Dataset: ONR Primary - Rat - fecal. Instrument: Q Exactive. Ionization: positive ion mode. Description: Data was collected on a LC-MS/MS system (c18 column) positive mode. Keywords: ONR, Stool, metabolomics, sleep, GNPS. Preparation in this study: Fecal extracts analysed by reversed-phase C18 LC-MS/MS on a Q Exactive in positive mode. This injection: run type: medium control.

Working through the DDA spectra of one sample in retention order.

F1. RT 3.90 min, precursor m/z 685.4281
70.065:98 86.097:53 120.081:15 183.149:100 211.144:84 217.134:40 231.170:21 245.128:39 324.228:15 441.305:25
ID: Likely formula C36H56N6O7 ([M+H]+, ion C36H57N6O7+). Class: Polypeptides.
Chance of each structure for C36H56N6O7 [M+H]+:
CCC(C)C(NC(=O)C(NC(=O)C1CCCN1C(=O)C(Cc1ccccc1)NC(=O)C1CCCN1)C(C)CC)C(=O)NC(C(=O)O)C(C)C (0.30)
something else (0.70)
Peak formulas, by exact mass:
m/z 70.065 C4H8N+
m/z 86.097 C5H12N+
m/z 120.081 C8H10N+
m/z 183.149 C10H19N2O+
m/z 211.144 C11H19N2O2+
m/z 217.134 C13H17N2O+
m/z 231.170 C11H23N2O3+
m/z 245.128 C14H17N2O2+
m/z 324.228 C17H30N3O3+

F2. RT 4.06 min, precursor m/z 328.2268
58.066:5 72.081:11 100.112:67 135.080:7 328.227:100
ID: Likely formula C21H29NO2 ([M+H]+, ion C21H30NO2+).
Peak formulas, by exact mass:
m/z 58.066 C3H8N+
m/z 72.081 C4H10N+
m/z 100.112 C6H14N+
m/z 135.080 C9H11O+
m/z 328.227 C21H30NO2+ precursor

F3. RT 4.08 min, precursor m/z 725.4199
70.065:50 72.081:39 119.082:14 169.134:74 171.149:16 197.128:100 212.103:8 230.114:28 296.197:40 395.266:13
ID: Likely formula C33H56N8O10 ([M+H]+, ion C33H57N8O10+).
Peak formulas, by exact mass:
m/z 70.065 C4H8N+
m/z 72.081 C4H10N+
m/z 119.082 C4H11N2O2+
m/z 169.134 C9H17N2O+
m/z 171.149 C9H19N2O+
m/z 197.128 C10H17N2O2+
m/z 212.103 C9H14N3O3+
m/z 296.197 C15H26N3O3+

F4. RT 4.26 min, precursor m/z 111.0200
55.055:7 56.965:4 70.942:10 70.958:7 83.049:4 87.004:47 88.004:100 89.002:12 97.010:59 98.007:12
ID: Unassigned.

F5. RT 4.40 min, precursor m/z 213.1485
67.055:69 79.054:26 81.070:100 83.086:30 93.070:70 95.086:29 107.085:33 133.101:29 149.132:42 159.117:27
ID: Dodecanedioic acid, C12H22O4, [M+H-H2O]+, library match (level 2). SMILES C(CCCCCCCCC(=O)O)CC(=O)O Shorthand FA 12:1;O2. The spectrum does not place double bonds or branches. Belongs to Lipids and lipid-like molecules / Fatty Acyls.
Peak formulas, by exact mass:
m/z 67.055 C5H7+
m/z 79.054 C6H7+
m/z 81.070 C6H9+
m/z 83.086 C6H11+
m/z 93.070 C7H9+
m/z 95.086 C7H11+
m/z 107.085 C8H11+
m/z 133.101 C10H13+ loss of C2H8O3
m/z 149.132 C11H17+ loss of CH2O2 + H2O
m/z 159.117 C12H15+ loss of 3 H2O

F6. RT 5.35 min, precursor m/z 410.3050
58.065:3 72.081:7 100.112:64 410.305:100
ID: Ion formula C27H40NO2+; adduct and structure open.
Peak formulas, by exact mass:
m/z 58.065 C3H8N+
m/z 72.081 C4H10N+
m/z 100.112 C6H14N+
m/z 410.305 C27H40NO2+ precursor

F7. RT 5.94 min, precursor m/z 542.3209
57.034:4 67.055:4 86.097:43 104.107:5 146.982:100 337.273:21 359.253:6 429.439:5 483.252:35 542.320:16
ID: Likely formula C26H50NO7P ([M+Na]+, ion C26H50NNaO7P+). Class: Glycerophospholipids.
Peak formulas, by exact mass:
m/z 57.034 C3H5O+
m/z 67.055 C5H7+
m/z 86.097 C5H12N+
m/z 104.107 C5H14NO+
m/z 146.982 C2H5NaO4P+
m/z 337.273 C21H37O3+
m/z 542.320 C26H50NNaO7P+ precursor
